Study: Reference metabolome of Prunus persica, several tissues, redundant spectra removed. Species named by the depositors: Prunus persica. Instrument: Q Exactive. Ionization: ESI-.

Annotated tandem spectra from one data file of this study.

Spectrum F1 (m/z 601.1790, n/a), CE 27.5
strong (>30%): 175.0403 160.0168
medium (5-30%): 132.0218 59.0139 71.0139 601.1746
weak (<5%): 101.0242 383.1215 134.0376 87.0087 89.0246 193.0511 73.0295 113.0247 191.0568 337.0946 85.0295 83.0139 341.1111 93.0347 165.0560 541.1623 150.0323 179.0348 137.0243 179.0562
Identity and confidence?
C26H33O16-; most likely C26H34O16 as [M-H]-. No structure assigned. Class: Cinnamic acids and derivatives. Confidence 0.99.
Assigned peaks: 59.0139 C2H3O2-; 71.0139 C3H3O2-; 87.0087 C3H3O3-; 89.0246 C3H5O3-; 101.0242 C4H5O3-; 175.0403 C10H7O3-; 193.0511 C10H9O4-; 383.1215 C14H23O12-; 601.1746 C26H33O16- (precursor)

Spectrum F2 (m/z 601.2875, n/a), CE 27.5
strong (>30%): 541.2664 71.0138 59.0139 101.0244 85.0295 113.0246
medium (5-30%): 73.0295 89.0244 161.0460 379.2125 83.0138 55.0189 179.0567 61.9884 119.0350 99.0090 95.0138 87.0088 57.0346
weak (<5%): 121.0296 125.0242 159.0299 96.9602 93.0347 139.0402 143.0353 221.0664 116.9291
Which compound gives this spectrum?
Composition C29H45O13-; not identified further. Confidence 0.99.
Assigned peaks: 55.0189 C3H3O-; 57.0346 C3H5O-; 59.0139 C2H3O2-; 71.0138 C3H3O2-; 73.0295 C3H5O2-; 83.0138 C4H3O2-; 85.0295 C4H5O2-; 87.0088 C3H3O3-; 89.0244 C3H5O3-; 95.0138 C5H3O2-; 99.0090 C4H3O3-; 101.0244 C4H5O3-; 113.0246 C5H5O3-; 119.0350 C4H7O4-; 121.0296 C7H5O2-; 125.0242 C6H5O3-; 159.0299 C6H7O5-; 161.0460 C6H9O5-; 179.0567 C6H11O6-; 379.2125 C21H31O6-; 541.2664 C27H41O11- loss of C2H4O2

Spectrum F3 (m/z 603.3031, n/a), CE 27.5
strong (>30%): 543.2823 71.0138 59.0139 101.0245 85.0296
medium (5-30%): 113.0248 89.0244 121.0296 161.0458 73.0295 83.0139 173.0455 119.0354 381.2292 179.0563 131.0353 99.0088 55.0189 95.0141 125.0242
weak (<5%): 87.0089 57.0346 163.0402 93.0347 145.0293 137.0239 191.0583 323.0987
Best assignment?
Composition C29H47O13-; not identified further. Confidence 0.99.
Assigned peaks: 55.0189 C3H3O-; 59.0139 C2H3O2-; 71.0138 C3H3O2-; 73.0295 C3H5O2-; 83.0139 C4H3O2-; 85.0296 C4H5O2-; 89.0244 C3H5O3-; 95.0141 C5H3O2-; 99.0088 C4H3O3-; 101.0245 C4H5O3-; 113.0248 C5H5O3-; 119.0354 C4H7O4-; 121.0296 C7H5O2-; 125.0242 C6H5O3-; 131.0353 C5H7O4-; 161.0458 C6H9O5-; 173.0455 C7H9O5-; 179.0563 C6H11O6-; 381.2292 C21H33O6-; 543.2823 C27H43O11- loss of C2H4O2

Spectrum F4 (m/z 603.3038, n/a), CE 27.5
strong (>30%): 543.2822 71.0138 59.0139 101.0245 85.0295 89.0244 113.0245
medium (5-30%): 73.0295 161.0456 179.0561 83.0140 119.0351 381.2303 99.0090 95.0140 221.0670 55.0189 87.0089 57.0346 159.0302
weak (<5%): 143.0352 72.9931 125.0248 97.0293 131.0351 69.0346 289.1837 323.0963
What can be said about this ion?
Composition C29H47O13-; not identified further. Confidence 0.99.
Assigned peaks: 55.0189 C3H3O-; 57.0346 C3H5O-; 59.0139 C2H3O2-; 71.0138 C3H3O2-; 73.0295 C3H5O2-; 83.0140 C4H3O2-; 85.0295 C4H5O2-; 87.0089 C3H3O3-; 89.0244 C3H5O3-; 95.0140 C5H3O2-; 99.0090 C4H3O3-; 101.0245 C4H5O3-; 113.0245 C5H5O3-; 119.0351 C4H7O4-; 159.0302 C6H7O5-; 161.0456 C6H9O5-; 179.0561 C6H11O6-; 221.0670 C8H13O7-; 543.2822 C27H43O11- loss of C2H4O2

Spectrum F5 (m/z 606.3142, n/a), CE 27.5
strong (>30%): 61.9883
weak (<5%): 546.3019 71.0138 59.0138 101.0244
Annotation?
Not annotated.

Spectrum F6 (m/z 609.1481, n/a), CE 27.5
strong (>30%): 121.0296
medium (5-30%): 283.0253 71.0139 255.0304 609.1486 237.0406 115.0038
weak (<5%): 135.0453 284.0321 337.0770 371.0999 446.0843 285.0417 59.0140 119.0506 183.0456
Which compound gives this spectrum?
Composition C27H29O16-; not identified further. Confidence 0.99.
Assigned peaks: 71.0139 C3H3O2-; 115.0038 C4H3O4-; 121.0296 C7H5O2-; 237.0406 C11H9O6-; 609.1486 C27H29O16- (precursor)

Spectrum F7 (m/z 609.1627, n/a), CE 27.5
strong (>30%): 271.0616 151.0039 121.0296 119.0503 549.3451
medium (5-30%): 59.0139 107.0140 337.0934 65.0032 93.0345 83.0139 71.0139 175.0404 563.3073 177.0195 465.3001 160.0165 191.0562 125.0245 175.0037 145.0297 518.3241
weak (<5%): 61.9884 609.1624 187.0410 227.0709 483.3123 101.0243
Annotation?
Level 4: C31H30O13 | [M-H]-.
Assigned peaks: 59.0139 C2H3O2-; 65.0032 C4HO-; 71.0139 C3H3O2-; 83.0139 C4H3O2-; 93.0345 C6H5O-; 101.0243 C4H5O3-; 119.0503 C8H7O-; 121.0296 C7H5O2-; 125.0245 C6H5O3-; 145.0297 C9H5O2-; 175.0404 C10H7O3-; 177.0195 C9H5O4-; 187.0410 C11H7O3-; 191.0562 C7H11O6-; 227.0709 C14H11O3-; 271.0616 C15H11O5-; 337.0934 C16H17O8-; 609.1624 C31H29O13- (precursor)

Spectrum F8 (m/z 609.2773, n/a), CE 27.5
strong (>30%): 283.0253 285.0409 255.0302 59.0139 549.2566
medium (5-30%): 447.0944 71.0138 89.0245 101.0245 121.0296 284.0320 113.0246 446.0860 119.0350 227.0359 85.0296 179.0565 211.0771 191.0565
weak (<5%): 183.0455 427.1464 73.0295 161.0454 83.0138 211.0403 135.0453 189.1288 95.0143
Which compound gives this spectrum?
C27H45O15-; most likely C25H42O13 as [M+CH3COO]-. No structure assigned. Confidence 0.96.
Assigned peaks: 59.0139 C2H3O2-; 71.0138 C3H3O2-; 85.0296 C4H5O2-; 89.0245 C3H5O3-; 101.0245 C4H5O3-; 113.0246 C5H5O3-; 119.0350 C4H7O4-; 121.0296 C7H5O2-; 179.0565 C6H11O6-; 183.0455 C12H7O2-; 191.0565 C7H11O6-; 211.0771 C14H11O2-; 227.0359 C13H7O4-; 284.0320 C15H8O6-•; 285.0409 C15H9O6-; 549.2566 C25H41O13- loss of C2H4O2

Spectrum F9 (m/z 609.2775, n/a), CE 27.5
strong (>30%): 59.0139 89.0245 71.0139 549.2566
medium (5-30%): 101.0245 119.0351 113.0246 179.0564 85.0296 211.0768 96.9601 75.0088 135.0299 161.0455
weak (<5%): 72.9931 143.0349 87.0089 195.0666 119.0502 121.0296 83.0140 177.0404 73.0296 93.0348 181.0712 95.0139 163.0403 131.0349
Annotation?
Composition C27H45O15-; not identified further. Confidence 0.95.
Assigned peaks: 59.0139 C2H3O2-; 71.0139 C3H3O2-; 72.9931 C2HO3-; 75.0088 C2H3O3-; 85.0296 C4H5O2-; 87.0089 C3H3O3-; 89.0245 C3H5O3-; 101.0245 C4H5O3-; 113.0246 C5H5O3-; 119.0351 C4H7O4-; 135.0299 C4H7O5-; 143.0349 C6H7O4-; 161.0455 C6H9O5-; 179.0564 C6H11O6-; 195.0666 C10H11O4-; 211.0768 C14H11O2-; 549.2566 C25H41O13- loss of C2H4O2

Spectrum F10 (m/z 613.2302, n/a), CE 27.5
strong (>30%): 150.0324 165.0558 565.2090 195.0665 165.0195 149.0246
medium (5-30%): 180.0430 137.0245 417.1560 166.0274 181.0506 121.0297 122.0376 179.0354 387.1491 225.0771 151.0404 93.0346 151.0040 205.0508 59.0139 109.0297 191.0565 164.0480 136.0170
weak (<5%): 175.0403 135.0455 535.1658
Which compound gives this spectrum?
Composition C32H37O12-; not identified further. Class: Furanoid lignans. Confidence 1.00.
Assigned peaks: 59.0139 C2H3O2-; 93.0346 C6H5O-; 109.0297 C6H5O2-; 121.0297 C7H5O2-; 122.0376 C7H6O2-•; 135.0455 C8H7O2-; 137.0245 C7H5O3-; 149.0246 C8H5O3-; 150.0324 C8H6O3-•; 151.0404 C8H7O3-; 165.0195 C8H5O4-; 165.0558 C9H9O3-; 166.0274 C8H6O4-•; 175.0403 C10H7O3-; 179.0354 C9H7O4-; 180.0430 C9H8O4-•; 181.0506 C9H9O4-; 191.0565 C7H11O6-; 195.0665 C10H11O4-; 205.0508 C11H9O4-; 225.0771 C11H13O5-; 417.1560 C22H25O8-; 565.2090 C31H33O10- loss of CH4O2

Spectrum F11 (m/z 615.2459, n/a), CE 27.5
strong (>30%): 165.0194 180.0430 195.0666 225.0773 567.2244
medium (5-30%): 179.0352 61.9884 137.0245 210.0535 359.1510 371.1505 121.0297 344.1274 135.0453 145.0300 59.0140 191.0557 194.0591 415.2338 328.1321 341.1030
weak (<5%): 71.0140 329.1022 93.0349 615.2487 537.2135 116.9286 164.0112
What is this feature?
Composition C32H39O12-; not identified further. Confidence 0.99.
Assigned peaks: 59.0140 C2H3O2-; 71.0140 C3H3O2-; 93.0349 C6H5O-; 121.0297 C7H5O2-; 135.0453 C8H7O2-; 137.0245 C7H5O3-; 145.0300 C9H5O2-; 165.0194 C8H5O4-; 179.0352 C9H7O4-; 180.0430 C9H8O4-•; 191.0557 C7H11O6-; 195.0666 C10H11O4-; 210.0535 C10H10O5-•; 225.0773 C11H13O5-; 329.1022 C18H17O6-; 341.1030 C19H17O6-; 359.1510 C20H23O6-; 371.1505 C21H23O6-; 567.2244 C31H35O10- loss of CH4O2; 615.2487 C32H39O12- (precursor)

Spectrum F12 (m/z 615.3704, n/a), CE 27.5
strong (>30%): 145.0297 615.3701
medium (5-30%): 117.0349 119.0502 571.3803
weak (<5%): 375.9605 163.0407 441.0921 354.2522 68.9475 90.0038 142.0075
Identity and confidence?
C39H51O6-; most likely C39H52O6 as [M-H]-. No structure assigned. Confidence 0.99.
Assigned peaks: 117.0349 C8H5O-; 119.0502 C8H7O-; 145.0297 C9H5O2-; 571.3803 C38H51O4- loss of CO2; 615.3701 C39H51O6- (precursor)

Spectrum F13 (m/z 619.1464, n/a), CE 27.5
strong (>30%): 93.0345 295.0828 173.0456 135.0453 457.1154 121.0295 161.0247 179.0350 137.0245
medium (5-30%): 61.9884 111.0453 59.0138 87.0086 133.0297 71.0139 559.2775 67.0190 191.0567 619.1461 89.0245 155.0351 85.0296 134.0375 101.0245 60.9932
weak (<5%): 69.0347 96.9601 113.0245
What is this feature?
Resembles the [M-H]- spectrum of 3,4,5-tricaffeoylquinic acid (O=C(C=Cc1ccc(O)c(O)c1)OC1CC(O)(C(=O)O)CC(OC(=O)C=Cc2ccc(O)c(O)c2)C1OC(=O)C=Cc1ccc(O)c(O)c1, m/z 677.1512); the precursor differs by -C2H2O2. 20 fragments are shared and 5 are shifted. So [M-H]- of C32H28O13. Treat the relationship as a lead only.
Assigned peaks: 59.0138 C2H3O2-; 67.0190 C4H3O-; 69.0347 C4H5O-; 71.0139 C3H3O2-; 85.0296 C4H5O2-; 87.0086 C3H3O3-; 93.0345 C6H5O-; 111.0453 C6H7O2-; 113.0245 C5H5O3-; 121.0295 C7H5O2-; 133.0297 C8H5O2-; 135.0453 C8H7O2-; 137.0245 C7H5O3-; 155.0351 C7H7O4-; 161.0247 C9H5O3-; 173.0456 C7H9O5-; 179.0350 C9H7O4-; 191.0567 C7H11O6-; 295.0828 C14H15O7-; 457.1154 C23H21O10-; 619.1461 C32H27O13- (precursor)

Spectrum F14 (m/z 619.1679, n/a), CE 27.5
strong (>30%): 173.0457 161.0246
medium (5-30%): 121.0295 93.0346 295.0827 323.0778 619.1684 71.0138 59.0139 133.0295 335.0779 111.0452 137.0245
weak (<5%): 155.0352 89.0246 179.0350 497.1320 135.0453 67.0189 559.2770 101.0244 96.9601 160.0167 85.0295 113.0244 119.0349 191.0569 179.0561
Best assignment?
C29H31O15-; most likely C29H32O15 as [M-H]-. No structure assigned. Confidence 1.00.
Assigned peaks: 59.0139 C2H3O2-; 71.0138 C3H3O2-; 89.0246 C3H5O3-; 93.0346 C6H5O-; 111.0452 C6H7O2-; 121.0295 C7H5O2-; 133.0295 C8H5O2-; 137.0245 C7H5O3-; 155.0352 C7H7O4-; 161.0246 C9H5O3-; 173.0457 C7H9O5-; 179.0350 C9H7O4-; 295.0827 C14H15O7-; 323.0778 C15H15O8-; 335.0779 C16H15O8-; 497.1320 C22H25O13-; 619.1684 C29H31O15- (precursor)

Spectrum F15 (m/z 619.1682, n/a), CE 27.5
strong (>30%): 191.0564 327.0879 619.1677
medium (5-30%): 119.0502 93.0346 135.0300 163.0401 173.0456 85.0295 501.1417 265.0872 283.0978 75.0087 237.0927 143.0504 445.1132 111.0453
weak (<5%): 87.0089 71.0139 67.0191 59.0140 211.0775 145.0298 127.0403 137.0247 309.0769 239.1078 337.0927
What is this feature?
C29H31O15-; most likely C29H32O15 as [M-H]-. No structure assigned. Confidence 0.98.
Assigned peaks: 75.0087 C2H3O3-; 85.0295 C4H5O2-; 87.0089 C3H3O3-; 93.0346 C6H5O-; 111.0453 C6H7O2-; 119.0502 C8H7O-; 135.0300 C4H7O5-; 143.0504 C10H7O-; 163.0401 C9H7O3-; 173.0456 C7H9O5-; 191.0564 C7H11O6-; 237.0927 C16H13O2-; 265.0872 C17H13O3-; 283.0978 C17H15O4-; 327.0879 C18H15O6-; 445.1132 C22H21O10-; 501.1417 C25H25O11-; 619.1677 C29H31O15- (precursor)

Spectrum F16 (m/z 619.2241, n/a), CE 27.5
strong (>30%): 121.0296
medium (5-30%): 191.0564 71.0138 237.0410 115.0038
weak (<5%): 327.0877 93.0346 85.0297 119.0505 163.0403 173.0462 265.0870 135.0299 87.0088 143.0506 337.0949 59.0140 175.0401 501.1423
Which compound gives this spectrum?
Ion C27H39O16-; neutral C27H40O16, RDBE 8; structure open.
Assigned peaks: 71.0138 C3H3O2-; 93.0346 C6H5O-; 115.0038 C4H3O4-; 121.0296 C7H5O2-; 191.0564 C7H11O6-; 237.0410 C11H9O6-; 327.0877 C18H15O6-

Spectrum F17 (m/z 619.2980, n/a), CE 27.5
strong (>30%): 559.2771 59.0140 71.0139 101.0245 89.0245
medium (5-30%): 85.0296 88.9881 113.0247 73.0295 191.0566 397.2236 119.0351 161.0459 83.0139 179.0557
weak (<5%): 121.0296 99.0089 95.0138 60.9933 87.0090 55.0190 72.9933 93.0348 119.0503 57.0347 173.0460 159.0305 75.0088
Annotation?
Composition C29H47O14-; not identified further. Class: Prenol lipids. Confidence 0.99.
Assigned peaks: 55.0190 C3H3O-; 59.0140 C2H3O2-; 60.9933 CHO3-; 71.0139 C3H3O2-; 73.0295 C3H5O2-; 83.0139 C4H3O2-; 85.0296 C4H5O2-; 87.0090 C3H3O3-; 88.9881 C2HO4-; 89.0245 C3H5O3-; 95.0138 C5H3O2-; 99.0089 C4H3O3-; 101.0245 C4H5O3-; 113.0247 C5H5O3-; 119.0351 C4H7O4-; 121.0296 C7H5O2-; 161.0459 C6H9O5-; 179.0557 C6H11O6-; 191.0566 C7H11O6-; 397.2236 C21H33O7-; 559.2771 C27H43O12- loss of C2H4O2

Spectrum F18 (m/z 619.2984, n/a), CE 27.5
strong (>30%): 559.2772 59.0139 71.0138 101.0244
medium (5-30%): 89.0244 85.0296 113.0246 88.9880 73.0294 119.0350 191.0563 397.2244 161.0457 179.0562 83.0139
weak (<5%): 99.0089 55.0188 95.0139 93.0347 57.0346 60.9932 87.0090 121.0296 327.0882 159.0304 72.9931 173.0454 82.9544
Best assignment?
Composition C29H47O14-; not identified further. Class: Prenol lipids. Confidence 0.99.
Assigned peaks: 55.0188 C3H3O-; 59.0139 C2H3O2-; 71.0138 C3H3O2-; 73.0294 C3H5O2-; 83.0139 C4H3O2-; 85.0296 C4H5O2-; 88.9880 C2HO4-; 89.0244 C3H5O3-; 95.0139 C5H3O2-; 99.0089 C4H3O3-; 101.0244 C4H5O3-; 113.0246 C5H5O3-; 119.0350 C4H7O4-; 161.0457 C6H9O5-; 179.0562 C6H11O6-; 191.0563 C7H11O6-; 397.2244 C21H33O7-; 559.2772 C27H43O12- loss of C2H4O2

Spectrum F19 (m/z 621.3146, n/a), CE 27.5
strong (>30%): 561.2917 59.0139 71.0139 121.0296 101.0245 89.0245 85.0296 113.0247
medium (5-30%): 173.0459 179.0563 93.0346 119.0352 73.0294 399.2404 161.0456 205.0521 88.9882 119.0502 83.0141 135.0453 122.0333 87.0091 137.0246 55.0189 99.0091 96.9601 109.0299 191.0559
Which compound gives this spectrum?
Composition C29H49O14-; not identified further. Confidence 0.91.
Assigned peaks: 55.0189 C3H3O-; 59.0139 C2H3O2-; 71.0139 C3H3O2-; 73.0294 C3H5O2-; 83.0141 C4H3O2-; 85.0296 C4H5O2-; 87.0091 C3H3O3-; 88.9882 C2HO4-; 89.0245 C3H5O3-; 93.0346 C6H5O-; 99.0091 C4H3O3-; 101.0245 C4H5O3-; 109.0299 C6H5O2-; 113.0247 C5H5O3-; 119.0352 C4H7O4-; 119.0502 C8H7O-; 121.0296 C7H5O2-; 135.0453 C8H7O2-; 137.0246 C7H5O3-; 161.0456 C6H9O5-; 173.0459 C7H9O5-; 179.0563 C6H11O6-; 191.0559 C7H11O6-; 399.2404 C21H35O7-; 561.2917 C27H45O12- loss of C2H4O2

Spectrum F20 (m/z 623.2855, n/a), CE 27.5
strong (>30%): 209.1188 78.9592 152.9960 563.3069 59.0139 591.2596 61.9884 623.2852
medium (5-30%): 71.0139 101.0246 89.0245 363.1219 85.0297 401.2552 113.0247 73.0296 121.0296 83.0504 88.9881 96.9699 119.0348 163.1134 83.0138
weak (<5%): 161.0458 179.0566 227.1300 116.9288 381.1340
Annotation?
Composition C28H48O13P-; not identified further. Class: Glycerophospholipids. Confidence 0.97.
Assigned peaks: 59.0139 C2H3O2-; 71.0139 C3H3O2-; 73.0296 C3H5O2-; 78.9592 O3P-; 83.0138 C4H3O2-; 83.0504 C5H7O-; 85.0297 C4H5O2-; 88.9881 C2HO4-; 89.0245 C3H5O3-; 96.9699 H2O4P-; 101.0246 C4H5O3-; 113.0247 C5H5O3-; 119.0348 C4H7O4-; 121.0296 C7H5O2-; 152.9960 C3H6O5P-; 161.0458 C6H9O5-; 163.1134 C11H15O-; 179.0566 C6H11O6-; 209.1188 C12H17O3-; 227.1300 C12H19O4-; 363.1219 C15H24O8P-; 381.1340 C15H26O9P-; 401.2552 C21H37O7-; 591.2596 C27H44O12P- loss of CH4O; 623.2852 C28H48O13P- (precursor)

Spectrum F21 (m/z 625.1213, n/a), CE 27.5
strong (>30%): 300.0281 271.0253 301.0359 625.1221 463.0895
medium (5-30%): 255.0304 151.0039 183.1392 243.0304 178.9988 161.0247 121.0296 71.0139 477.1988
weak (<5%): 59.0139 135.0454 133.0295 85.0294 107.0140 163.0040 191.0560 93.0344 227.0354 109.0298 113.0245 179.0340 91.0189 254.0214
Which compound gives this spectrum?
[M-H]- of C30H26O15: 3-O-beta-(6''-trans-caffeoyl)-galactopyranosyl quercetin, O=C(C=Cc1ccc(O)c(O)c1)OCC1OC(Oc2c(-c3ccc(O)c(O)c3)oc3cc(O)cc(O)c3c2=O)C(O)C(O)C1O, or an isomer much like it. Class: Flavonoids. Confidence 0.90.
Assigned peaks: 59.0139 C2H3O2-; 71.0139 C3H3O2-; 121.0296 C7H5O2-; 133.0295 C8H5O2-; 135.0454 C8H7O2-; 161.0247 C9H5O3-; 243.0304 C13H7O5-; 300.0281 C15H8O7-•; 301.0359 C15H9O7-; 463.0895 C21H19O12-; 625.1221 C30H25O15- (precursor)
Ranked candidates for C30H26O15 [M-H]-: 0.17 3-O-beta-(6''-trans-caffeoyl)-galactopyranosyl quercetin, O=C(C=Cc1ccc(O)c(O)c1)OCC1OC(Oc2c(-c3ccc(O)c(O)c3)oc3cc(O)cc(O)c3c2=O)C(O)C(O)C1O; 0.14 O=C(C=Cc1ccc(O)c(O)c1)OC1C(Oc2c(-c3ccc(O)c(O)c3)oc3cc(O)cc(O)c3c2=O)OC(CO)C(O)C1O; 0.69 not listed

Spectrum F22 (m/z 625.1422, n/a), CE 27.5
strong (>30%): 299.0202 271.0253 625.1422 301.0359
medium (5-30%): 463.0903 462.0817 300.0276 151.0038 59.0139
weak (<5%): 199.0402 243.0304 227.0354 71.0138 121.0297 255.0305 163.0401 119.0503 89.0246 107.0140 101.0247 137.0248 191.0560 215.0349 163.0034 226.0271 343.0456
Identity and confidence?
C27H29O17-; most likely C27H30O17 as [M-H]-. No structure assigned. Class: Flavonoids. Confidence 0.94.
Assigned peaks: 59.0139 C2H3O2-; 199.0402 C12H7O3-; 227.0354 C13H7O4-; 243.0304 C13H7O5-; 300.0276 C15H8O7-•; 301.0359 C15H9O7-; 462.0817 C21H18O12-•; 463.0903 C21H19O12-; 625.1422 C27H29O17- (precursor)
